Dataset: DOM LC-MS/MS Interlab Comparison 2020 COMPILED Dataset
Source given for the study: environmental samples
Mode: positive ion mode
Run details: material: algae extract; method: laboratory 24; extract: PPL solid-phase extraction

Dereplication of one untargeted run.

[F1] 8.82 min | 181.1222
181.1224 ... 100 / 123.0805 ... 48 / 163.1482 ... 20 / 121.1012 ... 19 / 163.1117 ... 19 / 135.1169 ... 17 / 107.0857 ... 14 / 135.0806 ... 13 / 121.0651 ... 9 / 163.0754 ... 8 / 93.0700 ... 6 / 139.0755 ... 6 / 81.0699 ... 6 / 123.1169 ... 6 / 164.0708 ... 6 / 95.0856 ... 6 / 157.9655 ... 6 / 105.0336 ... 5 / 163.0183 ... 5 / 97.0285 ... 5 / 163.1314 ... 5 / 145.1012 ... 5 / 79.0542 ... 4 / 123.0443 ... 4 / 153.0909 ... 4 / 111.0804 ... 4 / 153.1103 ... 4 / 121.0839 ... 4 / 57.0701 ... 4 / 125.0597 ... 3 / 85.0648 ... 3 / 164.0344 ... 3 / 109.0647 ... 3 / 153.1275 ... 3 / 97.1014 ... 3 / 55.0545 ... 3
The ion is C11H17O2+. Confidence 1.00.
Chance of each structure for C11H16O2 [M+H]+: Dihydroactinidiolide, CC1(C)CCCC2(C)OC(=O)C=C12 9%; CC1=C(C)C2(C)CC(=O)OC2(C)C1 4%; something else 87%

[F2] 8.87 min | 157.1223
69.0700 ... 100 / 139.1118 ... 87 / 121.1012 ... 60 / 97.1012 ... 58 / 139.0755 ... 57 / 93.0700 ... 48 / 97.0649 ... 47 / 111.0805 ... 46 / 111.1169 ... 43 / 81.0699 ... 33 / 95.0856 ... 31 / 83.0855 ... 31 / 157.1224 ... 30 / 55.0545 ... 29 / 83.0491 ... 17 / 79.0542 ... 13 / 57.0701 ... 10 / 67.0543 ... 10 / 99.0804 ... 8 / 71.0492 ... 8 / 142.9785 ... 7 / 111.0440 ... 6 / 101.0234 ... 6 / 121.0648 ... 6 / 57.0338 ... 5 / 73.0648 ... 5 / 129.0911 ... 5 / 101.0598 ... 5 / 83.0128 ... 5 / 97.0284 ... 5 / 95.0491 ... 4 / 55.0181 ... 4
Likely formula C9H16O2 ([M+H]+, ion C9H17O2+). Likely class: Lactones. Confidence 0.93.
Chance of each structure for C9H16O2 [M+H]+: Delta-nonalactone, CCCCC1CCCC(=O)O1 10%; Allyl hexanoate, C=CCOC(=O)CCCCC 8%; Hept-trans-2-en-1-yl acetate, CCCCC=CCOC(C)=O 6%; 8-ethyloxocan-2-one, CCC1CCCCCC(=O)O1 6%; -Nonanolactone, CCCCCC1CCC(=O)O1 5%; something else 65%

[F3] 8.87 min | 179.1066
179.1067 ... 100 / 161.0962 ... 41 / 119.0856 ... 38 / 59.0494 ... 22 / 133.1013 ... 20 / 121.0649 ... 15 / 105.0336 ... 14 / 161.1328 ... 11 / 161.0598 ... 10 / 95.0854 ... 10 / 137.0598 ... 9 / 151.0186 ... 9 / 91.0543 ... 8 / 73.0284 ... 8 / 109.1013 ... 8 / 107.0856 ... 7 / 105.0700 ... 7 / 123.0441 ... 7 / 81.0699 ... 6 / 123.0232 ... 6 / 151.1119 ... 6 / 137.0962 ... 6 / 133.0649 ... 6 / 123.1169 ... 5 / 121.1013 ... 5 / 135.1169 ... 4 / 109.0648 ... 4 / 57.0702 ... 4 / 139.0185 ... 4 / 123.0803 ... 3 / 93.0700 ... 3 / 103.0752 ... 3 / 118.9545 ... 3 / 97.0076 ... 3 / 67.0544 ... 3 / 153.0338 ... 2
The ion is C11H15O2+. Confidence 1.00.

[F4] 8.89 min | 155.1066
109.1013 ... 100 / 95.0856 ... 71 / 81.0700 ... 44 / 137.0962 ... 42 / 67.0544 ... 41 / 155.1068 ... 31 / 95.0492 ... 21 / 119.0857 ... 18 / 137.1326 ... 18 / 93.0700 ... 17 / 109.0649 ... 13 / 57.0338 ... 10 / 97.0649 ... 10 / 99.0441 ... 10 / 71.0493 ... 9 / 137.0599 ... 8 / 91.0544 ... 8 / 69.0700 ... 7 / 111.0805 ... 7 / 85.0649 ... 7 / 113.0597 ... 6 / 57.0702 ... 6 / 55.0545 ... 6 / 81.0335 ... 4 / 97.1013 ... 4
The ion is C9H15O2+. Confidence 1.00.

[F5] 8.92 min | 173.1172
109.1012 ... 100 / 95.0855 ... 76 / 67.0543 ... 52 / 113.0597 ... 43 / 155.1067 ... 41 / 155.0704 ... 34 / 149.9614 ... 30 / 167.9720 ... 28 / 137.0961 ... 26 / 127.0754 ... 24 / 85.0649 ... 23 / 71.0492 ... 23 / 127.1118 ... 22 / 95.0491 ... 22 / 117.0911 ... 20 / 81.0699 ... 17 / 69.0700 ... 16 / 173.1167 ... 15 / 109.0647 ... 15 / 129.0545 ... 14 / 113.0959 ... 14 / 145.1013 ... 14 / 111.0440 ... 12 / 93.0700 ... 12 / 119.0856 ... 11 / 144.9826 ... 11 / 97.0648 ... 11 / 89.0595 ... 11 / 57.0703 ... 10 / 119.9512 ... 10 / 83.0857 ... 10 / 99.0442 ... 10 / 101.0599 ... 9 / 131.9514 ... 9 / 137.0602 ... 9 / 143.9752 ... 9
Likely formula C9H16O3 ([M+H]+, ion C9H17O3+). Confidence 0.98.

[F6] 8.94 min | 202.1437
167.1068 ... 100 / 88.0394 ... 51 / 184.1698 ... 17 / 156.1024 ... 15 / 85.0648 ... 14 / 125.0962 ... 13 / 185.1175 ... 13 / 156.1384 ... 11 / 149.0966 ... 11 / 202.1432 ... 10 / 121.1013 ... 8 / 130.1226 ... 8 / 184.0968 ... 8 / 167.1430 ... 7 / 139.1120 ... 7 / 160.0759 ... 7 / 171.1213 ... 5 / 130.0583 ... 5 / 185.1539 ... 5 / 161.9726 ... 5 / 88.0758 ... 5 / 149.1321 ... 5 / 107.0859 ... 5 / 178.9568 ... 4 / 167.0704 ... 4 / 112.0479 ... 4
The ion is C10H20NO3+. Confidence 0.99.

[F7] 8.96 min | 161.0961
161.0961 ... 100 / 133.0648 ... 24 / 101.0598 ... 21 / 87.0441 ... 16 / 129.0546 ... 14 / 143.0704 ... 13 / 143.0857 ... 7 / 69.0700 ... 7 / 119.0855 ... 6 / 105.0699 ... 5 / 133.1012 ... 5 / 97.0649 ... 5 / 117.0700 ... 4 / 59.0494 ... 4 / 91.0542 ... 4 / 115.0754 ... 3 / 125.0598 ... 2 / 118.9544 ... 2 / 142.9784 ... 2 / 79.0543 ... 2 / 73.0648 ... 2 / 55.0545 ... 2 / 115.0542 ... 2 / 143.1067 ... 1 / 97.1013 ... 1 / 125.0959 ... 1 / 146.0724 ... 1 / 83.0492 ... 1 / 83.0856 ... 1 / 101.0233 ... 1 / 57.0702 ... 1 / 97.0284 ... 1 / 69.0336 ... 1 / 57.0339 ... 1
The ion is C11H13O+. Confidence 0.94.

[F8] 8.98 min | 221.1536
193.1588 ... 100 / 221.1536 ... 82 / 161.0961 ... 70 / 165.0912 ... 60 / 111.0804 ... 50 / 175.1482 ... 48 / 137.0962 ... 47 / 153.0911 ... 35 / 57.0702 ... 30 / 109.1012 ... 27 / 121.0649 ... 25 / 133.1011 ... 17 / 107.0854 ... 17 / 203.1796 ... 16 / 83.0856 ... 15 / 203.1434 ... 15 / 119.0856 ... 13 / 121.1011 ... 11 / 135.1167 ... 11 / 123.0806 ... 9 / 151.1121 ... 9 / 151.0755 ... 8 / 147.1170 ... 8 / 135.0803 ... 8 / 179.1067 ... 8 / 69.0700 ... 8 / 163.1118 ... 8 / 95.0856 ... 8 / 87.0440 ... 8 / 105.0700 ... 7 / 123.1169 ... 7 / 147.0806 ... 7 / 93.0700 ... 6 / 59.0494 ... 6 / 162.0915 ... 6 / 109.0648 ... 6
The ion is C14H21O2+. Confidence 1.00.

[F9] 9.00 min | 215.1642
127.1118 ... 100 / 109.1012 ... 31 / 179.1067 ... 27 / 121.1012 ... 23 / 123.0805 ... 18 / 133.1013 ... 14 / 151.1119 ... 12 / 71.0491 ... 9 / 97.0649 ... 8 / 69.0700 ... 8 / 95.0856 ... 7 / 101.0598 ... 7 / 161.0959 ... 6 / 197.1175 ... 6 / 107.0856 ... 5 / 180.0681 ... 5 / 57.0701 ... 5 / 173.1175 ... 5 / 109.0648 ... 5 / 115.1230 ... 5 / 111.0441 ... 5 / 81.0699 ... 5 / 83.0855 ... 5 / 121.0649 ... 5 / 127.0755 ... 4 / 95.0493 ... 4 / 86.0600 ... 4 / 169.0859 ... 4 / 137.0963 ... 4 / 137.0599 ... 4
Likely formula C12H22O3 ([M+H]+, ion C12H23O3+). Confidence 0.95.

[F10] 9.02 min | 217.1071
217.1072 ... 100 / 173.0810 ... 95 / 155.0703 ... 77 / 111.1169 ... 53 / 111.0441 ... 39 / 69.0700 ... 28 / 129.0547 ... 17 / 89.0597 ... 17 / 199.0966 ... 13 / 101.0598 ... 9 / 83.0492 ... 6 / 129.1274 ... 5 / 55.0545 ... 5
Ion formula probably C10H17O5+. Confidence 0.82.

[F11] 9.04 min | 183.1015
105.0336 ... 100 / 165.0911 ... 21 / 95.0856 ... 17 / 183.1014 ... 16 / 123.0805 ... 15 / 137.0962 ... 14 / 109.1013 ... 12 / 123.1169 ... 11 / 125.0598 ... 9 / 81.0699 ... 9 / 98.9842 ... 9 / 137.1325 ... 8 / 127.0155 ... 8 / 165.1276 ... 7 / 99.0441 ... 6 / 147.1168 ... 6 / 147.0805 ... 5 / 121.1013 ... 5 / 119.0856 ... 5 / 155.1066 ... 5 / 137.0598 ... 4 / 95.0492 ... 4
The ion is C10H15O3+. Confidence 0.99.

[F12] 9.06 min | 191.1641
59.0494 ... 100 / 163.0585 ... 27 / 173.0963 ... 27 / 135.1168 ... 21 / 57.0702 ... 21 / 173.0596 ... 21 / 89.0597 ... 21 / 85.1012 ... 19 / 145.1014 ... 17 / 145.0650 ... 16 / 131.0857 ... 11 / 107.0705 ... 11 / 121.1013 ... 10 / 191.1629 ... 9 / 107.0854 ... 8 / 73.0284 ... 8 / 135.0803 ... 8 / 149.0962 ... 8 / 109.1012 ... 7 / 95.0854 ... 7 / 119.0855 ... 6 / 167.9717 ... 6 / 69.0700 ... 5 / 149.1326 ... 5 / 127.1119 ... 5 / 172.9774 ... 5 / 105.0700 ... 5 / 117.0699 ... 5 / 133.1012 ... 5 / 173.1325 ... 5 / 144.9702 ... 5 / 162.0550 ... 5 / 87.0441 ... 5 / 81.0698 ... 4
Likely formula C10H22O3 ([M+H]+, ion C10H23O3+). Confidence 0.94.
